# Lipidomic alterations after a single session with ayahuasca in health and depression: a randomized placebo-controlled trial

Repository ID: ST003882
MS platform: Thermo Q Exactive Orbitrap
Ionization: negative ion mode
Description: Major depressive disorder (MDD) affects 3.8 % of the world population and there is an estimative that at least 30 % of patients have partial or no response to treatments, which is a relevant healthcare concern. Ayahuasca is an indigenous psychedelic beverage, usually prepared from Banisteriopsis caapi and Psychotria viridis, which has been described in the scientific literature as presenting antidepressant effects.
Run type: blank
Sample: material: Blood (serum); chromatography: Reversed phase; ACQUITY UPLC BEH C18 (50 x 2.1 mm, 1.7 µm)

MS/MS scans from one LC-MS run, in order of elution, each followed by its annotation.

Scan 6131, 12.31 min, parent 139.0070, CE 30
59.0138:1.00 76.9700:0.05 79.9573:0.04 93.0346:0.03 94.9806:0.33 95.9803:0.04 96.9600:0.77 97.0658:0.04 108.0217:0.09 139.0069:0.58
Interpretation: Likely formula C3H8O4S ([M-H]-, ion C3H7O4S-).
Annotated peaks: m/z 59.0138 C2H3O2- (CH4O2S lost); m/z 76.9700 CHO2S- (C2H6O2 lost); m/z 94.9806 CH3O3S- (C2H4O lost); m/z 96.9600 HO4S- (C3H6 lost); m/z 139.0069 precursor

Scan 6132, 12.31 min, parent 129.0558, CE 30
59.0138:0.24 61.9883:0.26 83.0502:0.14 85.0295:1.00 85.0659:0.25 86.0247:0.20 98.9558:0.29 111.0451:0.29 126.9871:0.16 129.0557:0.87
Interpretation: The ion is C6H9O3-.
Annotated peaks: m/z 59.0138 C2H3O2- (C4H6O lost); m/z 83.0502 C5H7O- (CH2O2 lost); m/z 85.0295 C4H5O2- (C2H4O lost); m/z 85.0659 C5H9O- (CO2 lost); m/z 111.0451 C6H7O2- (H2O lost); m/z 129.0557 precursor

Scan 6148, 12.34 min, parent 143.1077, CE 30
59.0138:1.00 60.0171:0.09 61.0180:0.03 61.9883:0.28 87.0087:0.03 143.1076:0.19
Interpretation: The ion is C8H15O2-.
Annotated peaks: m/z 59.0138 C2H3O2- (C6H12 lost); m/z 143.1076 precursor

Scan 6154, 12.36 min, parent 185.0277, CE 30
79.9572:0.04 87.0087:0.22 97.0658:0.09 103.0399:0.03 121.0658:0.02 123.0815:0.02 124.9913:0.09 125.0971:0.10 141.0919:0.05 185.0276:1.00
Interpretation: Likely formula C8H10O3S ([M-H]-, ion C8H9O3S-). Class: Benzene and substituted derivatives.
Annotated peaks: m/z 87.0087 C3H3O3- (C5H6S lost); m/z 97.0658 C6H9O- (C2O2S lost); m/z 103.0399 C4H7O3- (C4H2S lost); m/z 121.0658 C8H9O- (O2S lost); m/z 185.0276 precursor
Possible structures for C8H10O3S [M-H]- (probability): 4-ethylphenylsulfonic acid, CCc1ccc(S(=O)(=O)O)cc1 (0.10); 2,4-Dimethylbenzenesulfonic acid, Cc1ccc(S(=O)(=O)O)c(C)c1 (0.04); none of these (0.86)

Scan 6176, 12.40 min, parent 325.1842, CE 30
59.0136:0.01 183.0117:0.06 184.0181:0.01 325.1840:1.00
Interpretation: Likely formula C18H30O3S ([M-H]-, ion C18H29O3S-). Class: Benzene and substituted derivatives.
Annotated peaks: m/z 59.0136 C2H3O2-; m/z 183.0117 C8H7O3S- (C10H22 lost); m/z 325.1840 precursor
Possible structures for C18H30O3S [M-H]- (probability): 4-dodecan-3-ylbenzenesulfonic acid, CCCCCCCCCC(CC)c1ccc(S(=O)(=O)O)cc1 (0.17); 4-dodecan-2-ylbenzenesulfonic acid, CCCCCCCCCCC(C)c1ccc(S(=O)(=O)O)cc1 (0.11); Dodecylbenzenesulfonic acid, CCCCCCCCCCCCc1ccc(S(=O)(=O)O)cc1 (0.11); 4-dodecan-4-ylbenzenesulfonic acid, CCCCCCCCC(CCC)c1ccc(S(=O)(=O)O)cc1 (0.04); 4-dodecan-5-ylbenzenesulfonic acid, CCCCCCCC(CCCC)c1ccc(S(=O)(=O)O)cc1 (0.03); none of these (0.54)

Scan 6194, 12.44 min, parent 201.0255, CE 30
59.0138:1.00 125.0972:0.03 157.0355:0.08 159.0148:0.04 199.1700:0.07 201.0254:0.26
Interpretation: Unknown.

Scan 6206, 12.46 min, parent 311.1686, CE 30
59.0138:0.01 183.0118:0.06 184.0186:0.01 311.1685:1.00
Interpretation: Likely formula C17H28O3S ([M-H]-, ion C17H27O3S-). Class: Benzene and substituted derivatives.
Annotated peaks: m/z 59.0138 C2H3O2-; m/z 183.0118 C8H7O3S- (C9H20 lost); m/z 311.1685 precursor
Possible structures for C17H28O3S [M-H]- (probability): 4-undecan-3-ylbenzenesulfonic acid, CCCCCCCCC(CC)c1ccc(S(=O)(=O)O)cc1 (0.13); 4-undecan-6-ylbenzenesulfonic acid, CCCCCC(CCCCC)c1ccc(S(=O)(=O)O)cc1 (0.11); C11-LAS, CCCCCCC(CCCC)c1ccc(S(=O)(=O)O)cc1 (0.07); 4-undecan-2-ylbenzenesulfonic acid, CCCCCCCCCC(C)c1ccc(S(=O)(=O)O)cc1 (0.07); none of these (0.62)

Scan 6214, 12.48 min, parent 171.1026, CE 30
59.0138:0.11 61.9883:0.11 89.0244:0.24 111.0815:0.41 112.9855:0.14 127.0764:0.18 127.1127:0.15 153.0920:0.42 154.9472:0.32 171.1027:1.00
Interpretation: The ion is C9H15O3-.
Annotated peaks: m/z 59.0138 C2H3O2- (C7H12O lost); m/z 89.0244 C3H5O3- (C6H10 lost); m/z 111.0815 C7H11O- (C2H4O2 lost); m/z 127.0764 C7H11O2- (C2H4O lost); m/z 127.1127 C8H15O- (CO2 lost); m/z 153.0920 C9H13O2- (H2O lost); m/z 171.1027 precursor

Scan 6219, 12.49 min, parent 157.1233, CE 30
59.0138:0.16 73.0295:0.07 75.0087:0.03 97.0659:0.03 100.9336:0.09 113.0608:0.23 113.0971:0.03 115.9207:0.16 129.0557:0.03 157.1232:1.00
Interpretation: The ion is C9H17O2-.
Annotated peaks: m/z 59.0138 C2H3O2- (C7H14 lost); m/z 73.0295 C3H5O2- (C6H12 lost); m/z 97.0659 C6H9O- (C3H8O lost); m/z 113.0608 C6H9O2- (C3H8 lost); m/z 113.0971 C7H13O- (C2H4O lost); m/z 157.1232 precursor

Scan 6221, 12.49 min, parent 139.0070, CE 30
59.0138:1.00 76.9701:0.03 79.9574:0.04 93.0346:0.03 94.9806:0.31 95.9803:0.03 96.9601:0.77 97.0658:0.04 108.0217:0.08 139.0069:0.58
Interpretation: Likely formula C3H8O4S ([M-H]-, ion C3H7O4S-).
Annotated peaks: m/z 59.0138 C2H3O2- (CH4O2S lost); m/z 94.9806 CH3O3S- (C2H4O lost); m/z 96.9601 HO4S- (C3H6 lost); m/z 139.0069 precursor

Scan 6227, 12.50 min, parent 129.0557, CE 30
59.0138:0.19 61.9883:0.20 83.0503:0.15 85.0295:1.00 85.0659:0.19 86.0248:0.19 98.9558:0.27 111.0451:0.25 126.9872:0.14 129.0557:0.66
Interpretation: The ion is C6H9O3-.
Annotated peaks: m/z 59.0138 C2H3O2- (C4H6O lost); m/z 83.0503 C5H7O- (CH2O2 lost); m/z 85.0295 C4H5O2- (C2H4O lost); m/z 85.0659 C5H9O- (CO2 lost); m/z 111.0451 C6H7O2- (H2O lost); m/z 129.0557 precursor

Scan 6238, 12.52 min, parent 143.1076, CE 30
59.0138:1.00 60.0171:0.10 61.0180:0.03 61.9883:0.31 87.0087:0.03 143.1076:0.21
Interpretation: The ion is C8H15O2-.
Annotated peaks: m/z 59.0138 C2H3O2- (C6H12 lost); m/z 143.1076 precursor

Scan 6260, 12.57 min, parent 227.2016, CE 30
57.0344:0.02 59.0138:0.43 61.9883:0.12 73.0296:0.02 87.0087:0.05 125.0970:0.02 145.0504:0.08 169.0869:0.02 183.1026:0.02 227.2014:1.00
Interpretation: The ion is C14H27O2-.
Annotated peaks: m/z 57.0344 C3H5O- (C11H22O lost); m/z 59.0138 C2H3O2- (C12H24 lost); m/z 73.0296 C3H5O2- (C11H22 lost); m/z 125.0970 C8H13O- (C6H14O lost); m/z 227.2014 precursor

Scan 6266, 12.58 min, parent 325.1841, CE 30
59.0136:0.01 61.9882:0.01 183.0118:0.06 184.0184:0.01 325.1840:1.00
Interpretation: The ion is C18H29O3S-. Class: Benzene and substituted derivatives.
Annotated peaks: m/z 59.0136 C2H3O2-; m/z 183.0118 C8H7O3S- (C10H22 lost); m/z 325.1840 precursor

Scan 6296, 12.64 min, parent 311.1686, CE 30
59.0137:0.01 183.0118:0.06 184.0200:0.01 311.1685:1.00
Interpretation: Likely formula C17H28O3S ([M-H]-, ion C17H27O3S-). Class: Benzene and substituted derivatives.
Annotated peaks: m/z 59.0137 C2H3O2-; m/z 183.0118 C8H7O3S- (C9H20 lost); m/z 184.0200 C8H8O3S-•; m/z 311.1685 precursor
Possible structures for C17H28O3S [M-H]- (probability): 4-undecan-3-ylbenzenesulfonic acid, CCCCCCCCC(CC)c1ccc(S(=O)(=O)O)cc1 (0.13); 4-undecan-6-ylbenzenesulfonic acid, CCCCCC(CCCCC)c1ccc(S(=O)(=O)O)cc1 (0.11); C11-LAS, CCCCCCC(CCCC)c1ccc(S(=O)(=O)O)cc1 (0.07); 4-undecan-2-ylbenzenesulfonic acid, CCCCCCCCCC(C)c1ccc(S(=O)(=O)O)cc1 (0.07); none of these (0.62)

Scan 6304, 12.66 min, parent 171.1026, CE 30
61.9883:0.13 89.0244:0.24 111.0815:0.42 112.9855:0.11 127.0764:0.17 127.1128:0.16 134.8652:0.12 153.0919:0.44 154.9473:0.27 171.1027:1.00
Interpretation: The ion is C9H15O3-.
Annotated peaks: m/z 89.0244 C3H5O3- (C6H10 lost); m/z 111.0815 C7H11O- (C2H4O2 lost); m/z 127.0764 C7H11O2- (C2H4O lost); m/z 127.1128 C8H15O- (CO2 lost); m/z 153.0919 C9H13O2- (H2O lost); m/z 171.1027 precursor

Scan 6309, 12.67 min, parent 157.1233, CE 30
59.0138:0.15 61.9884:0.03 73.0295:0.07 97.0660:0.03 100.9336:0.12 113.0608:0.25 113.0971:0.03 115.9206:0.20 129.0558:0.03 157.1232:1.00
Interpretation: The ion is C9H17O2-.
Annotated peaks: m/z 59.0138 C2H3O2- (C7H14 lost); m/z 73.0295 C3H5O2- (C6H12 lost); m/z 97.0660 C6H9O- (C3H8O lost); m/z 113.0608 C6H9O2- (C3H8 lost); m/z 113.0971 C7H13O- (C2H4O lost); m/z 157.1232 precursor

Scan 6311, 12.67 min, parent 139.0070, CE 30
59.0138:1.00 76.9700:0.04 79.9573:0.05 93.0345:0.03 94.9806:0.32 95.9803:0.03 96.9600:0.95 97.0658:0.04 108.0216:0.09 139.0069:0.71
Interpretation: Likely formula C3H8O4S ([M-H]-, ion C3H7O4S-).
Annotated peaks: m/z 59.0138 C2H3O2- (CH4O2S lost); m/z 76.9700 CHO2S- (C2H6O2 lost); m/z 94.9806 CH3O3S- (C2H4O lost); m/z 96.9600 HO4S- (C3H6 lost); m/z 139.0069 precursor

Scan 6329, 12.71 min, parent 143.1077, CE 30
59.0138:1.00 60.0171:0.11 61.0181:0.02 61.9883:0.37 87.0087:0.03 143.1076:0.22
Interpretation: The ion is C8H15O2-.
Annotated peaks: m/z 59.0138 C2H3O2- (C6H12 lost); m/z 143.1076 precursor

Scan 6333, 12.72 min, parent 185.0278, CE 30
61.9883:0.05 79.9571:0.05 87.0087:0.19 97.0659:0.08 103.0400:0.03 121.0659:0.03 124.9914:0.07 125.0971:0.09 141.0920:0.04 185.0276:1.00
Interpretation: The ion is C8H9O3S-. Class: Benzene and substituted derivatives.
Annotated peaks: m/z 87.0087 C3H3O3- (C5H6S lost); m/z 97.0659 C6H9O- (C2O2S lost); m/z 103.0400 C4H7O3- (C4H2S lost); m/z 121.0659 C8H9O- (O2S lost); m/z 185.0276 precursor

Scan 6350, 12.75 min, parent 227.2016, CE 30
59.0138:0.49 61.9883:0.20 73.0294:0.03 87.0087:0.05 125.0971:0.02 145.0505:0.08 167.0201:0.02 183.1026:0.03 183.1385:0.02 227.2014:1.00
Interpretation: The ion is C14H27O2-.
Annotated peaks: m/z 59.0138 C2H3O2- (C12H24 lost); m/z 73.0294 C3H5O2- (C11H22 lost); m/z 125.0971 C8H13O- (C6H14O lost); m/z 227.2014 precursor

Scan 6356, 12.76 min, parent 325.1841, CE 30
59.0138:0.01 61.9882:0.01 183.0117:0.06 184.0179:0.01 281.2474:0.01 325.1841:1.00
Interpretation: The ion is C18H29O3S-. Class: Benzene and substituted derivatives.
Annotated peaks: m/z 59.0138 C2H3O2-; m/z 183.0117 C8H7O3S- (C10H22 lost); m/z 325.1841 precursor

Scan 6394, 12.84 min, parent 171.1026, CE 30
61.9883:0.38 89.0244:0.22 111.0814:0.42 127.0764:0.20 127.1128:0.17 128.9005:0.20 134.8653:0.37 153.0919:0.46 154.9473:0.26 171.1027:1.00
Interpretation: The ion is C9H15O3-.
Annotated peaks: m/z 89.0244 C3H5O3- (C6H10 lost); m/z 111.0814 C7H11O- (C2H4O2 lost); m/z 127.0764 C7H11O2- (C2H4O lost); m/z 127.1128 C8H15O- (CO2 lost); m/z 153.0919 C9H13O2- (H2O lost); m/z 171.1027 precursor

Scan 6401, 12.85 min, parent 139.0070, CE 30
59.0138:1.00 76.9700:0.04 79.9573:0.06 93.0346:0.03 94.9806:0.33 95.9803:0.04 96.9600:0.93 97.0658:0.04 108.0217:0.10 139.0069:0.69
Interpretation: Likely formula C3H8O4S ([M-H]-, ion C3H7O4S-).
Annotated peaks: m/z 59.0138 C2H3O2- (CH4O2S lost); m/z 94.9806 CH3O3S- (C2H4O lost); m/z 96.9600 HO4S- (C3H6 lost); m/z 139.0069 precursor

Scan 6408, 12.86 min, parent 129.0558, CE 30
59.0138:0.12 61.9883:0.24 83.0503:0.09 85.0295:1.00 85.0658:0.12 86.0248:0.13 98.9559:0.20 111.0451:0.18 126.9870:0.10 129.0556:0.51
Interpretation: The ion is C6H9O3-.
Annotated peaks: m/z 59.0138 C2H3O2- (C4H6O lost); m/z 83.0503 C5H7O- (CH2O2 lost); m/z 85.0295 C4H5O2- (C2H4O lost); m/z 85.0658 C5H9O- (CO2 lost); m/z 111.0451 C6H7O2- (H2O lost); m/z 129.0556 precursor

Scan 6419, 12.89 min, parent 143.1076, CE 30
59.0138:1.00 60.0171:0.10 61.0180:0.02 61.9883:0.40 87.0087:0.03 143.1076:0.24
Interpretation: The ion is C8H15O2-.
Annotated peaks: m/z 59.0138 C2H3O2- (C6H12 lost); m/z 143.1076 precursor

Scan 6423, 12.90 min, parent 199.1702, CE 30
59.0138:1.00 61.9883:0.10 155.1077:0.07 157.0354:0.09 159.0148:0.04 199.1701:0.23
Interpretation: The ion is C12H23O2-.
Annotated peaks: m/z 59.0138 C2H3O2- (C10H20 lost); m/z 155.1077 C9H15O2- (C3H8 lost); m/z 199.1701 precursor

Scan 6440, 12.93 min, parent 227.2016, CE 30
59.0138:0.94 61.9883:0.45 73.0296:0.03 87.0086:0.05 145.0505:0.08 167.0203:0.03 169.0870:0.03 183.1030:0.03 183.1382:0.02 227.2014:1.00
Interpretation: The ion is C14H27O2-. Class: Fatty Acyls.
Annotated peaks: m/z 59.0138 C2H3O2- (C12H24 lost); m/z 227.2014 precursor

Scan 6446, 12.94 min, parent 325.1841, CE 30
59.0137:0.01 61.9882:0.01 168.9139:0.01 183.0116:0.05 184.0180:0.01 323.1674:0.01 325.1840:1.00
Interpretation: The ion is C18H29O3S-. Class: Benzene and substituted derivatives.
Annotated peaks: m/z 59.0137 C2H3O2-; m/z 183.0116 C8H7O3S- (C10H22 lost); m/z 325.1840 precursor

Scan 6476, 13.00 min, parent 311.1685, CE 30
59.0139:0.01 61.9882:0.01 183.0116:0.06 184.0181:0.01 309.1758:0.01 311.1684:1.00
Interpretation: The ion is C17H27O3S-.
Annotated peaks: m/z 59.0139 C2H3O2-; m/z 183.0116 C8H7O3S- (C9H20 lost); m/z 311.1684 precursor

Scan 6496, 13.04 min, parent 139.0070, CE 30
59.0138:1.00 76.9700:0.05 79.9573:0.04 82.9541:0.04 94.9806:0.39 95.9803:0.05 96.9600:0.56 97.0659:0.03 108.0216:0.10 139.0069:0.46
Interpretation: Likely formula C3H8O4S ([M-H]-, ion C3H7O4S-).
Annotated peaks: m/z 59.0138 C2H3O2- (CH4O2S lost); m/z 76.9700 CHO2S- (C2H6O2 lost); m/z 94.9806 CH3O3S- (C2H4O lost); m/z 96.9600 HO4S- (C3H6 lost); m/z 139.0069 precursor

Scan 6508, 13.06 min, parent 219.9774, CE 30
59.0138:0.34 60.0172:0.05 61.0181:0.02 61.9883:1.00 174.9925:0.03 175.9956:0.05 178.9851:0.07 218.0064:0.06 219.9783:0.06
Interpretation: Unknown.

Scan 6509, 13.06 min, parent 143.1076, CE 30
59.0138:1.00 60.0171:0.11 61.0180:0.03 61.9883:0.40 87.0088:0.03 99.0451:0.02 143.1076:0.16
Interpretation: The ion is C8H15O2-.
Annotated peaks: m/z 59.0138 C2H3O2- (C6H12 lost); m/z 143.1076 precursor

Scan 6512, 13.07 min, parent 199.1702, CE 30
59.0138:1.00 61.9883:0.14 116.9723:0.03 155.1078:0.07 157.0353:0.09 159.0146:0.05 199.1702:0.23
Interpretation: The ion is C12H23O2-.
Annotated peaks: m/z 59.0138 C2H3O2- (C10H20 lost); m/z 155.1078 C9H15O2- (C3H8 lost); m/z 199.1702 precursor

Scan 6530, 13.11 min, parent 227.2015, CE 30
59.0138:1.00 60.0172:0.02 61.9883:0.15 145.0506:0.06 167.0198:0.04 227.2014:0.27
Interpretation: The ion is C14H27O2-. Class: Fatty Acyls.
Annotated peaks: m/z 59.0138 C2H3O2- (C12H24 lost); m/z 227.2014 precursor

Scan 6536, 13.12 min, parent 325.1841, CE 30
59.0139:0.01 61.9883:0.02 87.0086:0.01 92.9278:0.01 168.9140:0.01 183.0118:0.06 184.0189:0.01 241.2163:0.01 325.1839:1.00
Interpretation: The ion is C18H29O3S-. Class: Benzene and substituted derivatives.
Annotated peaks: m/z 59.0139 C2H3O2-; m/z 87.0086 C3H3O3-; m/z 183.0118 C8H7O3S- (C10H22 lost); m/z 325.1839 precursor

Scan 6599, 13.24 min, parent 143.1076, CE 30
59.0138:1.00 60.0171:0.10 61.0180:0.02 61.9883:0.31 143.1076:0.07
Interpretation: The ion is C8H15O2-.
Annotated peaks: m/z 59.0138 C2H3O2- (C6H12 lost); m/z 143.1076 precursor

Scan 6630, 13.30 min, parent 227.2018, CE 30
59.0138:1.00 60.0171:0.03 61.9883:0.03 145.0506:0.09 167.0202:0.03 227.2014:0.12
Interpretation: The ion is C14H27O2-. Class: Fatty Acyls. Possibly formed in the source.
Annotated peaks: m/z 59.0138 C2H3O2- (C12H24 lost); m/z 227.2014 precursor
